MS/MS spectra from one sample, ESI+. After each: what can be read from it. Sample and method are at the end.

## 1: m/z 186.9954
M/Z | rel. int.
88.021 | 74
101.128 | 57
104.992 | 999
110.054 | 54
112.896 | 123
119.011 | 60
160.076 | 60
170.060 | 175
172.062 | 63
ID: No annotation. Retention time: 1.0 min.

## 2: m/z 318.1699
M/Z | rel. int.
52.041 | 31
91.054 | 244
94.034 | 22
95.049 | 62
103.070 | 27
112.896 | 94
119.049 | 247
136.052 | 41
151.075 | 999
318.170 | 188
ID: Composition C18H24NO4+; not identified further. Likely class: Phenols. Retention time: 1.6 min.
Annotated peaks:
  91.054 C7H7+
  95.049 C6H7O+
  119.049 C8H7O+
  151.075 C9H11O2+
  318.170 precursor

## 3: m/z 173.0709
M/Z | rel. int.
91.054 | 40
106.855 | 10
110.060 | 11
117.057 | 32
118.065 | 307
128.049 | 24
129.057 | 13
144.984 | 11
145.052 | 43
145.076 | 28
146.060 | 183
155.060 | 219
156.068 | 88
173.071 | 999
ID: Ion C10H9N2O+, likely [M+H]+ of C10H8N2O; structure open. Retention time: 1.4 min.
Annotated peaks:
  91.054 C7H7+
  117.057 C8H7N+•
  118.065 C8H8N+
  128.049 C9H6N+
  145.052 C9H7NO+•
  145.076 C9H9N2+
  146.060 C9H8NO+
  155.060 C10H7N2+
  156.068 C10H8N2+•
  173.071 precursor

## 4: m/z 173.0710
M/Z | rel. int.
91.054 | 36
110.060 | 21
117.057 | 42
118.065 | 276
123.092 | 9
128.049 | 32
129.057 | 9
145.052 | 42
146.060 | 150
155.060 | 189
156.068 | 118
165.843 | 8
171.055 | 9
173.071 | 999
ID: Composition C10H9N2O+; not identified further. Retention time: 1.2 min.
Annotated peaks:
  91.054 C7H7+
  117.057 C8H7N+•
  118.065 C8H8N+
  128.049 C9H6N+
  145.052 C9H7NO+•
  146.060 C9H8NO+
  155.060 C10H7N2+
  156.068 C10H8N2+•
  173.071 precursor

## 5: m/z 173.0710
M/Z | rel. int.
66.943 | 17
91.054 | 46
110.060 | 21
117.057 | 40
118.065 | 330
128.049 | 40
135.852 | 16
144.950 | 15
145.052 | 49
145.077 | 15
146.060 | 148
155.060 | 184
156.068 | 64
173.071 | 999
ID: Composition C10H9N2O+; not identified further. Retention time: 1.8 min.
Annotated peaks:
  91.054 C7H7+
  117.057 C8H7N+•
  118.065 C8H8N+
  128.049 C9H6N+
  145.052 C9H7NO+•
  145.077 C9H9N2+
  146.060 C9H8NO+
  155.060 C10H7N2+
  156.068 C10H8N2+•
  173.071 precursor

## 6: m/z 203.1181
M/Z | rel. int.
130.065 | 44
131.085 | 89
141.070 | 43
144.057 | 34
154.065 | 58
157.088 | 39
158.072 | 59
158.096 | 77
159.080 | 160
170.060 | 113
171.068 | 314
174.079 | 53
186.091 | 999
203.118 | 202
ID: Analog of 2-Methyl-5-hydroxytryptamine (Cc1[nH]c2ccc(O)cc2c1CCN); mass difference +12.0000, +C. So [M+H]+ of C12H14N2O. Treat the relationship as a lead only. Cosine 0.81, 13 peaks. Retention time: 2.0 min.
Annotated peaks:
  130.065 C9H8N+
  141.070 C11H9+
  158.096 C11H12N+
  159.080 C11H11O+
  171.068 C11H9NO+•
  186.091 C12H12NO+
  203.118 precursor

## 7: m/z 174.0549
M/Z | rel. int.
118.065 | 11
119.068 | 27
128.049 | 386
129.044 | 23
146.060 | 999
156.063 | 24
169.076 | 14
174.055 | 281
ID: Ion C10H8NO2+, likely [M+H]+ of C10H7NO2; structure open. Retention time: 1.2 min.
Structure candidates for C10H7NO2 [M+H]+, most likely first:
  2-quinolinecarboxylic acid, O=C(O)c1ccc2ccccc2n1: 0.47
  something else: 0.53
Annotated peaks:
  128.049 C9H6N+
  146.060 C9H8NO+
  174.055 precursor

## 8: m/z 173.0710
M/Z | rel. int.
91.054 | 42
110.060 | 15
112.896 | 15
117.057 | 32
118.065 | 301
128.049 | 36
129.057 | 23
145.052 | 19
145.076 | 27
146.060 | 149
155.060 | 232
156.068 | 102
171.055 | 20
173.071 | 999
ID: Composition C10H9N2O+; not identified further. Retention time: 1.6 min.
Annotated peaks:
  91.054 C7H7+
  117.057 C8H7N+•
  118.065 C8H8N+
  128.049 C9H6N+
  145.076 C9H9N2+
  146.060 C9H8NO+
  155.060 C10H7N2+
  156.068 C10H8N2+•
  173.071 precursor

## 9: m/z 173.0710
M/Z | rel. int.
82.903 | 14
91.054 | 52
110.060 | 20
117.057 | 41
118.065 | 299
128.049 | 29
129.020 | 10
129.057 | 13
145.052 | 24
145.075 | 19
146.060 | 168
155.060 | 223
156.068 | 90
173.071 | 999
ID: Composition C10H9N2O+; not identified further. Retention time: 1.5 min.
Annotated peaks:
  91.054 C7H7+
  117.057 C8H7N+•
  118.065 C8H8N+
  128.049 C9H6N+
  145.075 C9H9N2+
  146.060 C9H8NO+
  155.060 C10H7N2+
  156.068 C10H8N2+•
  173.071 precursor

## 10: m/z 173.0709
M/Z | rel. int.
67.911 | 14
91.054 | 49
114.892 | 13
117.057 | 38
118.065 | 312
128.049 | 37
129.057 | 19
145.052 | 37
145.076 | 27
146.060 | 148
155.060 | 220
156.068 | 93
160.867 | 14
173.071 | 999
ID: Ion C10H9N2O+, likely [M+H]+ of C10H8N2O; structure open. Retention time: 1.7 min.
Annotated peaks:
  91.054 C7H7+
  117.057 C8H7N+•
  118.065 C8H8N+
  128.049 C9H6N+
  145.052 C9H7NO+•
  145.076 C9H9N2+
  146.060 C9H8NO+
  155.060 C10H7N2+
  156.068 C10H8N2+•
  173.071 precursor

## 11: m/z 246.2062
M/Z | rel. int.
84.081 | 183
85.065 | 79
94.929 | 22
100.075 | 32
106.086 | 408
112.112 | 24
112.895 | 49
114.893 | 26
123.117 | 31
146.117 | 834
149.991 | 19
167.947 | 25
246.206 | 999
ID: Composition C13H28NO3+; not identified further. Retention time: 1.3 min.
Annotated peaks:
  84.081 C5H10N+
  85.065 C5H9O+
  106.086 C4H12NO2+
  146.117 C7H16NO2+
  246.206 precursor

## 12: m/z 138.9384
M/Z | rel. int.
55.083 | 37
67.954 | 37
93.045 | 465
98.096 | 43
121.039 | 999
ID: No annotation. Retention time: 0.9 min.

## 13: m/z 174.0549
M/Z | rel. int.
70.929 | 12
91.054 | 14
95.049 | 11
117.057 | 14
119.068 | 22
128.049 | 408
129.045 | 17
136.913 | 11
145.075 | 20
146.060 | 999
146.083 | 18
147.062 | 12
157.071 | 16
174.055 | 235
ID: Ion C10H8NO2+, likely [M+H]+ of C10H7NO2; structure open. Retention time: 1.8 min.
Structure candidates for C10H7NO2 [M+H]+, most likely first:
  2-quinolinecarboxylic acid, O=C(O)c1ccc2ccccc2n1: 0.47
  something else: 0.53
Annotated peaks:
  128.049 C9H6N+
  146.060 C9H8NO+
  174.055 precursor

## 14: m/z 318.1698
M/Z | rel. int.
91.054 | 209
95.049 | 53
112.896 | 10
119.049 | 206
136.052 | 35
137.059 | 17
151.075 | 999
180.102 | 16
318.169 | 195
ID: Composition C18H24NO4+; not identified further. Likely class: Phenols. Retention time: 1.4 min.
Annotated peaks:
  91.054 C7H7+
  95.049 C6H7O+
  119.049 C8H7O+
  151.075 C9H11O2+
  318.169 precursor

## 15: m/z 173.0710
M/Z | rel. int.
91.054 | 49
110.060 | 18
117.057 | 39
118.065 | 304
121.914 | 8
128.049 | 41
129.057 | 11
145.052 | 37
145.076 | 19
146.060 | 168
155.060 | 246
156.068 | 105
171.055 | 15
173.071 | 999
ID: Composition C10H9N2O+; not identified further. Retention time: 1.1 min.
Annotated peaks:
  91.054 C7H7+
  117.057 C8H7N+•
  118.065 C8H8N+
  128.049 C9H6N+
  145.052 C9H7NO+•
  145.076 C9H9N2+
  146.060 C9H8NO+
  155.060 C10H7N2+
  156.068 C10H8N2+•
  173.071 precursor

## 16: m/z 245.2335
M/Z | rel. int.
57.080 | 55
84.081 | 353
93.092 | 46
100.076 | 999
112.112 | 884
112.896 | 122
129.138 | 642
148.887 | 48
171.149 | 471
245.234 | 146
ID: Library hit: N1-acetylspermine; C12H28N4O; [M+H]+; CC(=O)NCCCNCCCCNCCCN. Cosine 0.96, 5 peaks. Retention time: 0.8 min.
Annotated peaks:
  84.081 C5H10N+
  100.076 C5H10NO+ (*CCCNC(C)=O)
  112.112 C7H14N+
  129.138 C7H17N2+ (*CCCCNCCCN)
  171.149 C9H19N2O+ (*CCCCNCCCNC(C)=O)
  245.234 precursor

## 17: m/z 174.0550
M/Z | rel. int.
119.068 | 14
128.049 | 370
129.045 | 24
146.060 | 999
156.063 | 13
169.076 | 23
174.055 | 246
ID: Ion C10H8NO2+, likely [M+H]+ of C10H7NO2; structure open. Retention time: 1.1 min.
Structure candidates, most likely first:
  2-quinolinecarboxylic acid, O=C(O)c1ccc2ccccc2n1 as [M+H]+: 0.30
  Quinoline-3-carboxylic acid, O=C(O)c1cnc2ccccc2c1 as [M+H]+: 0.09
  (2-oxo-2,3-dihydro-1H-indol-3-yl)acetic acid, O=C(O)CC1C(O)=Nc2ccccc21 as [M+H-H2O]+: 0.04
  something else: 0.57
Annotated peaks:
  128.049 C9H6N+
  146.060 C9H8NO+
  174.055 precursor

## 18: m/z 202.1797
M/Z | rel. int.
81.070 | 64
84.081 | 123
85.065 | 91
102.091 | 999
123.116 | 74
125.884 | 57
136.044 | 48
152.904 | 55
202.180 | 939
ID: [M+H]+ of 4-Hydroxy-1-(2-hydroxyethyl)-2,2,6,6-tetramethylpiperidine (C11H23NO2); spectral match. N1(CCO)C(C)(C)CC(O)CC1(C)C. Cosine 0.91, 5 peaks. Retention time: 1.5 min.
Annotated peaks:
  81.070 C6H9+
  84.081 C5H10N+ tetrahydropyridinium (piperidine type)
  85.065 C5H9O+
  102.091 C5H12NO+
  123.116 C9H15+
  202.180 precursor

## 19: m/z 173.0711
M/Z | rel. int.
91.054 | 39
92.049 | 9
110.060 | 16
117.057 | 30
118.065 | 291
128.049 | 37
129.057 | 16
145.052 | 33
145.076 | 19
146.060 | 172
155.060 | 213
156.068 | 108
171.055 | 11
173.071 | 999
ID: Composition C10H9N2O+; not identified further. Retention time: 0.9 min.
Annotated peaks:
  91.054 C7H7+
  117.057 C8H7N+•
  118.065 C8H8N+
  128.049 C9H6N+
  145.052 C9H7NO+•
  145.076 C9H9N2+
  146.060 C9H8NO+
  155.060 C10H7N2+
  156.068 C10H8N2+•
  173.071 precursor

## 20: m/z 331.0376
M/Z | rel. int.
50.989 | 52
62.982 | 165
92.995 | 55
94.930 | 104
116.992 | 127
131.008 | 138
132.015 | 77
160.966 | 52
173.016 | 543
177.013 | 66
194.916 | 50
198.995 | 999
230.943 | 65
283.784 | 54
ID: Unassigned. Retention time: 1.2 min.

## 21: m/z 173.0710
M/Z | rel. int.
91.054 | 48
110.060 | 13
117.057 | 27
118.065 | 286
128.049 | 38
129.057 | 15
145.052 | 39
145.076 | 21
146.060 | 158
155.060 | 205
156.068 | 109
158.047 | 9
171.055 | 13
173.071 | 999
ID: Composition C10H9N2O+; not identified further. Retention time: 1.0 min.
Annotated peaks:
  91.054 C7H7+
  118.065 C8H8N+
  128.049 C9H6N+
  145.052 C9H7NO+•
  145.076 C9H9N2+
  146.060 C9H8NO+
  155.060 C10H7N2+
  156.068 C10H8N2+•
  173.071 precursor

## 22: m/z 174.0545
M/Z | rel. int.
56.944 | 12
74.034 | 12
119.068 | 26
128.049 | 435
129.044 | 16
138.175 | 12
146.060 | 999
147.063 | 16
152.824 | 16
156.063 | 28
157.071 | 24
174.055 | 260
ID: Ion C10H8NO2+, likely [M+H]+ of C10H7NO2; structure open. Retention time: 1.4 min.
Structure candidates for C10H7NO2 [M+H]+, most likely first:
  2-quinolinecarboxylic acid, O=C(O)c1ccc2ccccc2n1: 0.47
  something else: 0.53
Annotated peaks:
  128.049 C9H6N+
  146.060 C9H8NO+
  174.055 precursor

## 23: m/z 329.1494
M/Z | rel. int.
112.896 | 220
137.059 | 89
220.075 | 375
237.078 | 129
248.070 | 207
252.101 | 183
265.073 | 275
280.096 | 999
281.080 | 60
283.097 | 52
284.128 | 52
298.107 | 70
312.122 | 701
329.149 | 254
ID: Ion C18H21N2O4+, likely [M+H]+ of C18H20N2O4; structure open. Retention time: 1.7 min.
Annotated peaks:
  137.059 C8H9O2+
  220.075 C15H10NO+
  237.078 C15H11NO2+•
  248.070 C16H10NO2+
  252.101 C16H14NO2+
  265.073 C16H11NO3+•
  280.096 C17H14NO3+
  283.097 C17H15O4+
  284.128 C17H18NO3+
  298.107 C17H16NO4+
  312.122 C18H18NO4+
  329.149 precursor

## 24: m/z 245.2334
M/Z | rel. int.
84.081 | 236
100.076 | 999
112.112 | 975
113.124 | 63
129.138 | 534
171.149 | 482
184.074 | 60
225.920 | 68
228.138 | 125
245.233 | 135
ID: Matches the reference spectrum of N1-acetylspermine. Formula C12H28N4O, ion [M+H]+, structure N(CCCN)CCCCNCCCNC(C)=O. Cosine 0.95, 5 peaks. Retention time: 1.1 min.
Annotated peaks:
  84.081 C5H10N+
  100.076 C5H10NO+ (*CCCNC(C)=O)
  112.112 C7H14N+
  129.138 C7H17N2+ (*CCCCNCCCN)
  171.149 C9H19N2O+ (*CCCCNCCCNC(C)=O)
  245.233 precursor

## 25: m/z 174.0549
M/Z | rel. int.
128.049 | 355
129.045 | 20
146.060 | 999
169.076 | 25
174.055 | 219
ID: Ion C10H8NO2+, likely [M+H]+ of C10H7NO2; structure open. Retention time: 0.9 min.
Structure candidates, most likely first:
  2-quinolinecarboxylic acid, O=C(O)c1ccc2ccccc2n1 as [M+H]+: 0.30
  Quinoline-3-carboxylic acid, O=C(O)c1cnc2ccccc2c1 as [M+H]+: 0.09
  (2-oxo-2,3-dihydro-1H-indol-3-yl)acetic acid, O=C(O)CC1C(O)=Nc2ccccc21 as [M+H-H2O]+: 0.03
  something else: 0.58
Annotated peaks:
  128.049 C9H6N+
  146.060 C9H8NO+
  174.055 precursor

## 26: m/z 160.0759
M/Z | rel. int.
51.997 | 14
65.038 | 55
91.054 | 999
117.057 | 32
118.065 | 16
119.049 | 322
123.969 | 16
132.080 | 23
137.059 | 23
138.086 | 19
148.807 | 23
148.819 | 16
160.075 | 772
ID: Composition C10H10NO+; not identified further. Possibly formed in the source. Retention time: 2.0 min.
Annotated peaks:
  65.038 C5H5+
  91.054 C7H7+
  119.049 C8H7O+
  160.075 precursor

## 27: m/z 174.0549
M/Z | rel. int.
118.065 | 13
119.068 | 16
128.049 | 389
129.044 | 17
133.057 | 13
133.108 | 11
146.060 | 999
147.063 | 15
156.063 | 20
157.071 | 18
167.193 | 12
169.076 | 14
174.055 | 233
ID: Ion C10H8NO2+, likely [M+H]+ of C10H7NO2; structure open. Retention time: 1.3 min.
Structure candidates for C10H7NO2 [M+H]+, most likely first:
  2-quinolinecarboxylic acid, O=C(O)c1ccc2ccccc2n1: 0.47
  something else: 0.53
Annotated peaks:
  128.049 C9H6N+
  146.060 C9H8NO+
  174.055 precursor

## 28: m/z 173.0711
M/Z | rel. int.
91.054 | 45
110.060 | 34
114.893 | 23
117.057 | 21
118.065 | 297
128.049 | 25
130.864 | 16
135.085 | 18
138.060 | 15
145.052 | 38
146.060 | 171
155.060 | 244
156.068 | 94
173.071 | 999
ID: Ion C10H9N2O+, likely [M+H]+ of C10H8N2O; structure open. Retention time: 2.0 min.
Annotated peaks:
  91.054 C7H7+
  118.065 C8H8N+
  128.049 C9H6N+
  145.052 C9H7NO+•
  146.060 C9H8NO+
  155.060 C10H7N2+
  156.068 C10H8N2+•
  173.071 precursor

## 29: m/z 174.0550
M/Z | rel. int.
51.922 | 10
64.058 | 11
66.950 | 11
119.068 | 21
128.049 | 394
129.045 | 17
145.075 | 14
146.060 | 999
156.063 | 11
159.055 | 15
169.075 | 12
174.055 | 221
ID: Ion C10H8NO2+, likely [M+H]+ of C10H7NO2; structure open. Retention time: 1.6 min.
Structure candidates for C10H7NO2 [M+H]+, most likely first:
  2-quinolinecarboxylic acid, O=C(O)c1ccc2ccccc2n1: 0.47
  something else: 0.53
Annotated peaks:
  128.049 C9H6N+
  146.060 C9H8NO+
  174.055 precursor

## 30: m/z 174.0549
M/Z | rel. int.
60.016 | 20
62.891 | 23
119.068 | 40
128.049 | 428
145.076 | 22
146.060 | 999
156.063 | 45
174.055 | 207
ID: Ion C10H8NO2+, likely [M+H]+ of C10H7NO2; structure open. Retention time: 1.9 min.
Structure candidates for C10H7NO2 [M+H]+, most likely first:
  2-quinolinecarboxylic acid, O=C(O)c1ccc2ccccc2n1: 0.47
  something else: 0.53
Annotated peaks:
  128.049 C9H6N+
  146.060 C9H8NO+
  174.055 precursor

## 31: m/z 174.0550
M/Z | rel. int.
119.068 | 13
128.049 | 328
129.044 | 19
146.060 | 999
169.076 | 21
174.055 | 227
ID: Ion C10H8NO2+, likely [M+H]+ of C10H7NO2; structure open. Retention time: 1.1 min.
Structure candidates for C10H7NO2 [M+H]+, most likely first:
  2-quinolinecarboxylic acid, O=C(O)c1ccc2ccccc2n1: 0.30
  Quinoline-3-carboxylic acid, O=C(O)c1cnc2ccccc2c1: 0.09
  N-Phenylmaleimide, O=C1C=CC(=O)N1c1ccccc1: 0.03
  something else: 0.58
Annotated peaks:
  128.049 C9H6N+
  146.060 C9H8NO+
  174.055 precursor

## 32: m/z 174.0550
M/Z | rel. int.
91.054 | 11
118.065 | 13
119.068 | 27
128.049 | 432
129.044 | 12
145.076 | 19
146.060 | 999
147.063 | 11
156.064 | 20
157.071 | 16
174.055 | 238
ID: Ion C10H8NO2+, likely [M+H]+ of C10H7NO2; structure open. Retention time: 1.5 min.
Structure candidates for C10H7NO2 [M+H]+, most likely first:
  2-quinolinecarboxylic acid, O=C(O)c1ccc2ccccc2n1: 0.47
  something else: 0.53
Annotated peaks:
  128.049 C9H6N+
  146.060 C9H8NO+
  174.055 precursor

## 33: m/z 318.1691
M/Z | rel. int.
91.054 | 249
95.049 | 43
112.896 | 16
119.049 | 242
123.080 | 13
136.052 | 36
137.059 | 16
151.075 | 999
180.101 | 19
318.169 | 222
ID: Composition C18H24NO4+; not identified further. Retention time: 1.5 min.
Annotated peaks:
  91.054 C7H7+
  95.049 C6H7O+
  119.049 C8H7O+
  151.075 C9H11O2+
  318.169 precursor

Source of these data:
MS platform: Thermo Fusion
Method: positive ion mode
Run type: standard
Material: metabolite standards
Data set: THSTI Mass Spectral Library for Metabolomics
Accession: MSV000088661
